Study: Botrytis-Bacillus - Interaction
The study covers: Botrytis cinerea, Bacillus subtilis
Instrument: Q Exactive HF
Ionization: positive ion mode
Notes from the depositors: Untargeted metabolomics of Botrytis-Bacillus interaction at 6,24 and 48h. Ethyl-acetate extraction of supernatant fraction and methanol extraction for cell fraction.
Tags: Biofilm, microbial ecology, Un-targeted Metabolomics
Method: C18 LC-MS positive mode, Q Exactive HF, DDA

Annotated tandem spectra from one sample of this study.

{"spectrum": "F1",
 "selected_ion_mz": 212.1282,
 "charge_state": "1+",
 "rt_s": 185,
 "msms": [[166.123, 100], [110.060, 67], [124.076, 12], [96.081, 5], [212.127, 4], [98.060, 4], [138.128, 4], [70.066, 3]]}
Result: C11H18NO3+; most likely C11H17NO3 as [M+H]+. No structure assigned. Class: Carboxylic acids and derivatives.
Chance of each structure for C11H17NO3 [M+H]+: 4-methyl-2-(pent-4-ynoylamino)pentanoic acid, C#CCCC(=O)NC(CC(C)C)C(=O)O: 0.41; none of these: 0.59
Fragment ions: 96.081: C6H10N+; 110.060: C6H8NO+; 124.076: C7H10NO+ (loss of C4H8O2); 166.123: C10H16NO+ (loss of CH2O2); 212.127: precursor

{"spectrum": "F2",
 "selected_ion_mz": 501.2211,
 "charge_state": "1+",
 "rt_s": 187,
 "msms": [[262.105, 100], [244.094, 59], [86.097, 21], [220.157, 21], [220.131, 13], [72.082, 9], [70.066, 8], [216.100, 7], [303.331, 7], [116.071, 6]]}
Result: Ion formula C24H34N2NaO8+; adduct and structure open.
Fragment ions: 70.066: C4H8N+; 72.082: C4H10N+; 86.097: C5H12N+; 116.071: C5H10NO2+; 216.100: C11H15NNaO2+; 220.131: C11H19NNaO2+; 220.157: C13H20N2O+•; 244.094: C12H15NNaO3+; 262.105: C12H17NNaO4+

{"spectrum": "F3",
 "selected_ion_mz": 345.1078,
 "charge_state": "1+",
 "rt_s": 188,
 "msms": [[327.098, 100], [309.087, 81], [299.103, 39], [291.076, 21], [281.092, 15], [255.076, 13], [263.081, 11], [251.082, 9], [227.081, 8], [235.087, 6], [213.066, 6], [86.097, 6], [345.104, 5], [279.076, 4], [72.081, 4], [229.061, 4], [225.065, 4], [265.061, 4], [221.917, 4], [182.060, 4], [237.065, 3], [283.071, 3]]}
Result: C17H17N2O6+; most likely C17H16N2O6 as [M+H]+. No structure assigned.
Chance of each structure for C17H16N2O6 [M+H]+: O=C(O)c1cc2c([nH]c3ccccc32)c(C(=O)CC(O)C(O)CO)n1 (in silico): 0.11; O=Cc1cc2c([nH]c3ccccc32)c(C(=O)C(O)C(O)C(O)CO)n1 (in silico): 0.03; none of these: 0.86
Fragment ions: 72.081: C4H10N+; 213.066: C12H9N2O2+; 227.081: C13H11N2O2+; 229.061: C12H9N2O3+; 235.087: C15H11N2O+; 251.082: C15H11N2O2+ (loss of C2H6O4); 255.076: C14H11N2O3+ (loss of C3H6O3); 279.076: C16H11N2O3+ (loss of CH6O3); 281.092: C16H13N2O3+ (loss of CH2O2 + H2O); 291.076: C17H11N2O3+ (loss of 3 H2O); 299.103: C16H15N2O4+ (loss of CH2O2); 309.087: C17H13N2O4+ (loss of 2 H2O); 327.098: C17H15N2O5+ (loss of H2O)

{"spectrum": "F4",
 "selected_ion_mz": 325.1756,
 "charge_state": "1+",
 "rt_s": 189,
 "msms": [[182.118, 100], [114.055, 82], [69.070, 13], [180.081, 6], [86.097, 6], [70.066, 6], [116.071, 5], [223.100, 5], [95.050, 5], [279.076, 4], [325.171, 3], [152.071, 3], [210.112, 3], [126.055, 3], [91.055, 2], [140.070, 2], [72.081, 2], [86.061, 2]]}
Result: Ion formula C16H25N2O5+; adduct and structure open. This ion alone may not settle the call.
Fragment ions: 69.070: C5H9+; 70.066: C4H8N+; 86.097: C5H12N+; 95.050: C6H7O+; 114.055: C5H8NO2+; 116.071: C5H10NO2+; 180.081: C13H10N+; 182.118: C10H16NO2+

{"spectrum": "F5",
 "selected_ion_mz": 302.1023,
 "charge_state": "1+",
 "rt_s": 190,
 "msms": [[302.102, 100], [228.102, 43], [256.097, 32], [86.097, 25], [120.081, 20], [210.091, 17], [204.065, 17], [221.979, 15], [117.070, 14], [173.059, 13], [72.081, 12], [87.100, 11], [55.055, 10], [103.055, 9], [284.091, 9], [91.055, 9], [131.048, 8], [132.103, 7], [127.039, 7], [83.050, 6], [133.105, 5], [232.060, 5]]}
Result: Ion formula C16H16NO5+; adduct and structure open.
Fragment ions: 55.055: C4H7+; 72.081: C4H10N+; 83.050: C5H7O+; 91.055: C7H7+; 103.055: C8H7+; 117.070: C9H9+; 120.081: C8H10N+; 127.039: C6H7O3+; 131.048: C9H7O+; 173.059: C11H9O2+; 210.091: C14H12NO+ (loss of C2H4O4); 228.102: C14H14NO2+ (loss of C2H2O3); 256.097: C15H14NO3+ (loss of CH2O2); 302.102: precursor

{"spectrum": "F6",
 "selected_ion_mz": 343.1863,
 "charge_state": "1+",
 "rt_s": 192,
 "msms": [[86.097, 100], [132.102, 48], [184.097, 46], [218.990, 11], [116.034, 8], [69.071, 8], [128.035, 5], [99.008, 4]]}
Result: C16H27N2O6+; most likely C16H26N2O6 as [M+H]+. No structure assigned. Class: Carboxylic acids and derivatives.
Fragment ions: 69.071: C5H9+; 86.097: C5H12N+; 116.034: C4H6NO3+; 128.035: C5H6NO3+; 132.102: C6H14NO2+; 184.097: C9H14NO3+

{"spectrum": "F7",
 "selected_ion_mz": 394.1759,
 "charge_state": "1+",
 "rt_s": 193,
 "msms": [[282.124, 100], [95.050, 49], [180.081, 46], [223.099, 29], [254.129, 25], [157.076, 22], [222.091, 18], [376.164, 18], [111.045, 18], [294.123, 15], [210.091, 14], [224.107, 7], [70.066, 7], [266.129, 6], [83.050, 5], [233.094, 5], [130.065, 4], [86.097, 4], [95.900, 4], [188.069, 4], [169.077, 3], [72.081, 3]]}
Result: C22H24N3O4+; most likely C22H23N3O4 as [M+H]+. No structure assigned.
Fragment ions: 70.066: C4H8N+; 83.050: C5H7O+; 95.050: C6H7O+; 111.045: C6H7O2+; 130.065: C9H8N+; 157.076: C10H9N2+; 180.081: C13H10N+; 222.091: C15H12NO+; 223.099: C15H13NO+•; 224.107: C15H14NO+; 233.094: C12H13N2O3+; 254.129: C15H16N3O+; 266.129: C16H16N3O+; 282.124: C16H16N3O2+

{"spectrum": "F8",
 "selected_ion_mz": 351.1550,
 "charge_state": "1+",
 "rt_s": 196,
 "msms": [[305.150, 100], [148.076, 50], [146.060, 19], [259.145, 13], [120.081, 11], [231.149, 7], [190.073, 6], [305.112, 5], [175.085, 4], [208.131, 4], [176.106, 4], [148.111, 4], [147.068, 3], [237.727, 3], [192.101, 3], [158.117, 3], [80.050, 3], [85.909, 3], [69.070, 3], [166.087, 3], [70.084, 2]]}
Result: C17H23N2O6+; most likely C17H22N2O6 as [M+H]+. No structure assigned. Class: Carboxylic acids and derivatives.
Fragment ions: 120.081: C8H10N+; 146.060: C9H8NO+; 148.076: C9H10NO+; 259.145: C15H19N2O2+ (loss of C2H4O4); 305.150: C16H21N2O4+ (loss of CH2O2)

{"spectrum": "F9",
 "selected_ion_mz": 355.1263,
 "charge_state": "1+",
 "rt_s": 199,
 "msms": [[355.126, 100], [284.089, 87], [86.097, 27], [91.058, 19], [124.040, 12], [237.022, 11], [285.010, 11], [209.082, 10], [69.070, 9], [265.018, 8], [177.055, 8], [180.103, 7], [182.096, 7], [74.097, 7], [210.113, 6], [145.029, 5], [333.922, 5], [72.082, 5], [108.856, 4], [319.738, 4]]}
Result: Ion formula C17H20N2NaO5+; adduct and structure open. This ion alone may not settle the call.
Fragment ions: 69.070: C5H9+; 72.082: C4H10N+; 74.097: C4H12N+; 86.097: C5H12N+; 124.040: C6H6NO2+; 145.029: C9H5O2+; 177.055: C10H9O3+; 180.103: C10H14NO2+; 182.096: C13H12N+; 209.082: C11H13O4+; 210.113: C11H16NO3+; 284.089: C14H15NNaO4+ (loss of C3H5NO); 355.126: precursor

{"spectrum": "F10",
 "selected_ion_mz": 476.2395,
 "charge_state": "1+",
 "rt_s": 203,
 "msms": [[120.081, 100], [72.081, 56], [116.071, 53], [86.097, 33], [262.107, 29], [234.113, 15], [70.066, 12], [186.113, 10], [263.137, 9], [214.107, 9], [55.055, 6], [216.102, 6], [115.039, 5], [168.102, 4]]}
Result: C24H34N3O7+; most likely C24H33N3O7 as [M+H]+. No structure assigned. Class: Carboxylic acids and derivatives.
Chance of each structure for C24H33N3O7 [M+H]+: CCC(C)C(NC(=O)CCC(=O)O)C(=O)NC(Cc1ccccc1)C(=O)N1CCCC1C(=O)O (in silico): 0.17; none of these: 0.83
Fragment ions: 55.055: C4H7+; 70.066: C4H8N+; 72.081: C4H10N+; 86.097: C5H12N+; 115.039: C5H7O3+; 116.071: C5H10NO2+; 120.081: C8H10N+; 186.113: C9H16NO3+; 214.107: C10H16NO4+; 216.102: C13H14NO2+; 234.113: C13H16NO3+

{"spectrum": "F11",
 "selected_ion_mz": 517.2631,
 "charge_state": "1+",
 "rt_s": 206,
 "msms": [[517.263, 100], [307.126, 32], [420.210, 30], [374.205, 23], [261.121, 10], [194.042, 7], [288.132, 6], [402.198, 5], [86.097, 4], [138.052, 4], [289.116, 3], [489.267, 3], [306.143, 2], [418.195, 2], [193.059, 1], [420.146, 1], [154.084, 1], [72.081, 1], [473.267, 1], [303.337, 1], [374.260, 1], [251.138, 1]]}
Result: C24H38N4NaO7+; most likely C24H38N4O7 as [M+Na]+. No structure assigned.
Fragment ions: 86.097: C5H12N+; 138.052: C5H9NNaO2+; 193.059: C7H10N2NaO3+; 288.132: C13H19N3NaO3+; 306.143: C13H21N3NaO4+; 307.126: C10H19N4O7+; 374.205: C18H29N3NaO4+; 418.195: C19H29N3NaO6+ (loss of C5H9NO); 420.210: C19H31N3NaO6+ (loss of C5H7NO); 517.263: precursor

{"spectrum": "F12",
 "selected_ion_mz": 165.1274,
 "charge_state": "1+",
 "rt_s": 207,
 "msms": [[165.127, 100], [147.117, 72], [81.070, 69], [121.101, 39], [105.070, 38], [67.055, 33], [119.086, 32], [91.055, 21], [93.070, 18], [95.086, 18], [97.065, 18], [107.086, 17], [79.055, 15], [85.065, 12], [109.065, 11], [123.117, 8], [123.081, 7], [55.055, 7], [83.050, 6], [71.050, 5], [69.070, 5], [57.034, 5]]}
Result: Ion formula C11H17O+; adduct and structure open. Class: Organooxygen compounds.
Fragment ions: 55.055: C4H7+; 57.034: C3H5O+; 67.055: C5H7+ (loss of C6H10O); 69.070: C5H9+ (loss of C6H8O); 71.050: C4H7O+ (loss of C7H10); 79.055: C6H7+ (loss of C5H10O); 81.070: C6H9+ (loss of C5H8O); 83.050: C5H7O+ (loss of C6H10); 85.065: C5H9O+ (loss of C6H8); 91.055: C7H7+ (loss of C4H10O); 93.070: C7H9+ (loss of C4H8O); 95.086: C7H11+ (loss of C4H6O); 97.065: C6H9O+ (loss of C5H8); 105.070: C8H9+ (loss of C3H8O); 107.086: C8H11+ (loss of C3H6O); 109.065: C7H9O+ (loss of C4H8); 119.086: C9H11+ (loss of C2H6O); 121.101: C9H13+ (loss of C2H4O); 123.081: C8H11O+ (loss of C3H6); 123.117: C9H15+ (loss of C2H2O); 147.117: C11H15+ (loss of H2O); 165.127: precursor

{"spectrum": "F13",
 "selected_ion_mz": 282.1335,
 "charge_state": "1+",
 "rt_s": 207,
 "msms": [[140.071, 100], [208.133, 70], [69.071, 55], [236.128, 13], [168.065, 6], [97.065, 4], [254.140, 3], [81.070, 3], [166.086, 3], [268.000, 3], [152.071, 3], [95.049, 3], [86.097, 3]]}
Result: C14H20NO5+; most likely C14H19NO5 as [M+H]+. No structure assigned. Class: Carboxylic acids and derivatives.
Chance of each structure for C14H19NO5 [M+H]+: CCC(C)C(C(=O)O)N1C(=O)C2C3CCC(O3)C2C1=O: 0.18; CC(C)CC(C(=O)O)N1C(=O)C2C3CCC(O3)C2C1=O: 0.06; none of these: 0.76
Fragment ions: 69.071: C5H9+; 97.065: C6H9O+; 140.071: C7H10NO2+; 168.065: C8H10NO3+; 208.133: C12H18NO2+ (loss of C2H2O3); 236.128: C13H18NO3+ (loss of CH2O2)

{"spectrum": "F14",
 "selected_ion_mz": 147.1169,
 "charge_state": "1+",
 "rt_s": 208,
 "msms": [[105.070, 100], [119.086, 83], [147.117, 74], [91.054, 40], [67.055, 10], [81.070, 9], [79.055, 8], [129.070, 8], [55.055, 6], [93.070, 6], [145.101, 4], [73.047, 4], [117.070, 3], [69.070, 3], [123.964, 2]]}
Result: Ion formula C11H15+; adduct and structure open. May be an in-source fragment of F12.
Fragment ions: 55.055: C4H7+ (loss of C7H8); 67.055: C5H7+ (loss of C6H8); 79.055: C6H7+ (loss of C5H8); 81.070: C6H9+ (loss of C5H6); 91.054: C7H7+ (loss of C4H8); 93.070: C7H9+ (loss of C4H6); 105.070: C8H9+ (loss of C3H6); 119.086: C9H11+ (loss of C2H4); 147.117: precursor

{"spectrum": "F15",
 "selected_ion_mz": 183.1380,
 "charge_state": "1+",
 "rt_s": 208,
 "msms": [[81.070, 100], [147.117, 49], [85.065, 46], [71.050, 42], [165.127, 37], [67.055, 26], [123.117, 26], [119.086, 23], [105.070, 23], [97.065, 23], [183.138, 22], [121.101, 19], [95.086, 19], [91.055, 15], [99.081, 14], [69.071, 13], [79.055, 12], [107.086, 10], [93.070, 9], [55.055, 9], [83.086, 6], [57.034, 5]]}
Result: Ion formula C11H19O2+; adduct and structure open.
Fragment ions: 55.055: C4H7+; 57.034: C3H5O+; 67.055: C5H7+; 69.071: C5H9+; 71.050: C4H7O+; 79.055: C6H7+; 81.070: C6H9+; 83.086: C6H11+; 85.065: C5H9O+ (loss of C6H10O); 91.055: C7H7+ (loss of C4H12O2); 93.070: C7H9+ (loss of C4H10O2); 95.086: C7H11+ (loss of C4H8O2); 97.065: C6H9O+ (loss of C5H10O); 99.081: C6H11O+ (loss of C5H8O); 105.070: C8H9+ (loss of C3H10O2); 107.086: C8H11+ (loss of C3H8O2); 119.086: C9H11+ (loss of C2H8O2); 121.101: C9H13+ (loss of C2H6O2); 123.117: C9H15+ (loss of C2H4O2); 147.117: C11H15+ (loss of 2 H2O); 165.127: C11H17O+ (loss of H2O); 183.138: precursor

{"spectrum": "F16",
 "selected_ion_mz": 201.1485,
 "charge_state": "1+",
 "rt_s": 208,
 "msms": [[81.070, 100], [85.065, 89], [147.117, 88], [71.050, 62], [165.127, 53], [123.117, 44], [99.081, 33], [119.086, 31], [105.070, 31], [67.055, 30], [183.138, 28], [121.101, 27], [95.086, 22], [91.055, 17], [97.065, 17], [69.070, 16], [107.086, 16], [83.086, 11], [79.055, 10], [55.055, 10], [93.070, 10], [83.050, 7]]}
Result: Ion formula C11H21O3+; adduct and structure open.
Fragment ions: 55.055: C4H7+; 67.055: C5H7+; 69.070: C5H9+; 71.050: C4H7O+; 79.055: C6H7+; 81.070: C6H9+; 83.050: C5H7O+; 83.086: C6H11+; 85.065: C5H9O+; 91.055: C7H7+; 93.070: C7H9+; 95.086: C7H11+; 97.065: C6H9O+; 99.081: C6H11O+; 105.070: C8H9+ (loss of C3H12O3); 107.086: C8H11+ (loss of C3H10O3); 119.086: C9H11+ (loss of C2H10O3); 121.101: C9H13+ (loss of C2H8O3); 123.117: C9H15+ (loss of C2H6O3); 147.117: C11H15+ (loss of 3 H2O); 165.127: C11H17O+ (loss of 2 H2O); 183.138: C11H19O2+ (loss of H2O)

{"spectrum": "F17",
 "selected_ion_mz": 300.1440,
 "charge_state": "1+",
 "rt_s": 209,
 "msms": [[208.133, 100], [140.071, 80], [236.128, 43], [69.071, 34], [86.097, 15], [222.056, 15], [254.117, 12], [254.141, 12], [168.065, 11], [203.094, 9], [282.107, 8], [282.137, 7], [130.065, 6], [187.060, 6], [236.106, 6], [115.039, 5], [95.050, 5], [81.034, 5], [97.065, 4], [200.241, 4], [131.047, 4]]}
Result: C14H22NO6+; most likely C14H21NO6 as [M+H]+. No structure assigned. Class: Carboxylic acids and derivatives.
Chance of each structure for C14H21NO6 [M+H]+: CCC(C)C(NC(=O)C12CCCCC1(C(=O)O)O2)C(=O)O (in silico): 0.05; CCC(C)C(NC(=O)C1C2CCC(O2)C1C(=O)O)C(=O)O (in silico): 0.04; O=C(O)CCCCCNC(=O)C1C2CCC(O2)C1C(=O)O: 0.04; none of these: 0.87
Fragment ions: 69.071: C5H9+; 81.034: C5H5O+; 86.097: C5H12N+; 95.050: C6H7O+; 97.065: C6H9O+; 115.039: C5H7O3+; 130.065: C9H8N+; 140.071: C7H10NO2+; 187.060: C8H11O5+; 208.133: C12H18NO2+ (loss of C2H4O4); 236.128: C13H18NO3+ (loss of CH2O2 + H2O)

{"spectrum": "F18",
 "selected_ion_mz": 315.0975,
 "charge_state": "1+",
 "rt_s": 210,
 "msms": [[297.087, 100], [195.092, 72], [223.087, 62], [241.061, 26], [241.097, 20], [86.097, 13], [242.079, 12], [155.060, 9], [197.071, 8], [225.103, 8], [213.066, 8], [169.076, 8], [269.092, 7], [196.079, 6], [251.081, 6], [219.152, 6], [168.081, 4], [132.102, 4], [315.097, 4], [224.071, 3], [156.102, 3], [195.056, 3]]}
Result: C16H15N2O5+; most likely C16H14N2O5 as [M+H]+. No structure assigned.
Fragment ions: 155.060: C10H7N2+; 168.081: C12H10N+; 169.076: C11H9N2+; 195.092: C13H11N2+; 197.071: C12H9N2O+; 213.066: C12H9N2O2+; 223.087: C14H11N2O+ (loss of C2H4O4); 225.103: C14H13N2O+ (loss of C2H2O4); 241.061: C13H9N2O3+ (loss of C3H6O2); 241.097: C14H13N2O2+ (loss of C2H2O3); 251.081: C15H11N2O2+ (loss of CH2O2 + H2O); 269.092: C15H13N2O3+ (loss of CH2O2); 297.087: C16H13N2O4+ (loss of H2O); 315.097: precursor

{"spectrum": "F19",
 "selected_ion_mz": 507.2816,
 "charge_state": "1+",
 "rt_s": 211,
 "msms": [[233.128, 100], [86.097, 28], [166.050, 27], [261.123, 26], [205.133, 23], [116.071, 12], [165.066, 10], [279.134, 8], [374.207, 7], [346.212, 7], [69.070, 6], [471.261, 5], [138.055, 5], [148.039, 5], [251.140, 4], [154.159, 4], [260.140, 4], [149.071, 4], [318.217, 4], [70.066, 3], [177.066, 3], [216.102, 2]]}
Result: Ion formula C25H39N4O7+; adduct and structure open. This ion alone may not settle the call.
Fragment ions: 69.070: C5H9+; 86.097: C5H12N+; 116.071: C5H10NO2+; 138.055: C7H8NO2+; 148.039: C8H6NO2+; 154.159: C10H20N+; 165.066: C8H9N2O2+; 166.050: C8H8NO3+; 205.133: C12H17N2O+; 233.128: C13H17N2O2+; 251.140: C13H19N2O3+; 260.140: C14H18N3O2+; 261.123: C14H17N2O3+; 279.134: C14H19N2O4+; 346.212: C19H28N3O3+; 471.261: C25H35N4O5+ (loss of 2 H2O)

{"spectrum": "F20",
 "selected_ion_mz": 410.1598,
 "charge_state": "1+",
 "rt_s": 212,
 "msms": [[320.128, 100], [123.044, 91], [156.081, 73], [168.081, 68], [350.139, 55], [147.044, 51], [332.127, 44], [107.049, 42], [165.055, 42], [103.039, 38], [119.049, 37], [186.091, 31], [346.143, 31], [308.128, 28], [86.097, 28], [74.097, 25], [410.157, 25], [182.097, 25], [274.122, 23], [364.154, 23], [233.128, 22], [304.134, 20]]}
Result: Ion formula C23H24NO6+; adduct and structure open.
Fragment ions: 74.097: C4H12N+; 86.097: C5H12N+; 103.039: C4H7O3+; 107.049: C7H7O+; 119.049: C8H7O+; 123.044: C7H7O2+; 147.044: C9H7O2+; 156.081: C11H10N+; 165.055: C9H9O3+; 168.081: C12H10N+; 182.097: C13H12N+; 186.091: C12H12NO+; 304.134: C20H18NO2+; 308.128: C19H18NO3+; 320.128: C20H18NO3+ (loss of C3H6O3); 332.127: C18H20O6+•; 350.139: C21H20NO4+ (loss of C2H4O2); 364.154: C22H22NO4+ (loss of CH2O2); 410.157: precursor

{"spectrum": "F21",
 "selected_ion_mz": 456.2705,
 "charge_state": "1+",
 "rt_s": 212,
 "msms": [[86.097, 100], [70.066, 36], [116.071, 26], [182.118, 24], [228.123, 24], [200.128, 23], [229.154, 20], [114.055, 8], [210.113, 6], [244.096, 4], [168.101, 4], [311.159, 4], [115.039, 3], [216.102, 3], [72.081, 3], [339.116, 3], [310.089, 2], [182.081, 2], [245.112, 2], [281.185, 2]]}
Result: C22H38N3O7+; most likely C22H37N3O7 as [M+H]+. No structure assigned. Class: Carboxylic acids and derivatives.
Fragment ions: 70.066: C4H8N+; 86.097: C5H12N+; 114.055: C5H8NO2+; 116.071: C5H10NO2+; 182.118: C10H16NO2+; 200.128: C10H18NO3+; 210.113: C11H16NO3+; 228.123: C11H18NO4+; 229.154: C11H21N2O3+

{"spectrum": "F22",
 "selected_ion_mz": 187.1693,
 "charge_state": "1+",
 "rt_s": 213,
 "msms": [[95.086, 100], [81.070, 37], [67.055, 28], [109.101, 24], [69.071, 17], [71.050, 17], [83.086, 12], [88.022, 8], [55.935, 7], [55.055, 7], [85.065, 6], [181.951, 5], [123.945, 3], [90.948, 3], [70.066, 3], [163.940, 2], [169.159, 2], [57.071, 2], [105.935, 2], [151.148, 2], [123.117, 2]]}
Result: C11H23O2+; most likely C11H22O2 as [M+H]+. No structure assigned.
Fragment ions: 55.055: C4H7+; 67.055: C5H7+; 69.071: C5H9+; 71.050: C4H7O+; 81.070: C6H9+; 83.086: C6H11+; 85.065: C5H9O+; 95.086: C7H11+ (loss of C4H12O2); 109.101: C8H13+ (loss of C3H10O2)

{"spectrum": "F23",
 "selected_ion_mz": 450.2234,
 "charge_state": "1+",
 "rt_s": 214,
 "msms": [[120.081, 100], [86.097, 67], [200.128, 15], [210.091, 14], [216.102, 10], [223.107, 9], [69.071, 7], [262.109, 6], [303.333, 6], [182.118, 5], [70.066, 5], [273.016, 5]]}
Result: C22H32N3O7+; most likely C22H31N3O7 as [M+H]+. No structure assigned. Class: Polypeptides.
Fragment ions: 69.071: C5H9+; 70.066: C4H8N+; 86.097: C5H12N+; 120.081: C8H10N+; 182.118: C10H16NO2+; 216.102: C13H14NO2+; 223.107: C11H15N2O3+; 262.109: C14H16NO4+

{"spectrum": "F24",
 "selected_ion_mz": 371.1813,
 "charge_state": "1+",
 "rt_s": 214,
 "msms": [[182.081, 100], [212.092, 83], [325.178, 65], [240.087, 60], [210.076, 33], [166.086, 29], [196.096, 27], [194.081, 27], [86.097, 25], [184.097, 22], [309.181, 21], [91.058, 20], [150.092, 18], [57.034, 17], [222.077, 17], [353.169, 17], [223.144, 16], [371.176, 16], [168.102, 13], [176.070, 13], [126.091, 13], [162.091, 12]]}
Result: C17H27N2O7+; most likely C17H26N2O7 as [M+H]+. No structure assigned.
Fragment ions: 57.034: C3H5O+; 86.097: C5H12N+; 126.091: C7H12NO+; 150.092: C9H12NO+; 162.091: C10H12NO+; 166.086: C9H12NO2+; 168.102: C9H14NO2+; 176.070: C10H10NO2+; 182.081: C9H12NO3+; 184.097: C9H14NO3+; 194.081: C10H12NO3+; 196.096: C10H14NO3+; 212.092: C10H14NO4+; 222.077: C11H12NO4+; 240.087: C11H14NO5+; 309.181: C16H25N2O4+ (loss of CH2O3)

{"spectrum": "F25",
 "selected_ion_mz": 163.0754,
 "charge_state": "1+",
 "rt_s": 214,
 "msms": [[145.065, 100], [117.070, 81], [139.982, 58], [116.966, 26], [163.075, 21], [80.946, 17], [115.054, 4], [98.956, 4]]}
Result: C10H11O2+; most likely C10H10O2 as [M+H]+. No structure assigned.
Fragment ions: 115.054: C9H7+ (loss of CH4O2); 117.070: C9H9+ (loss of CH2O2); 145.065: C10H9O+ (loss of H2O); 163.075: precursor
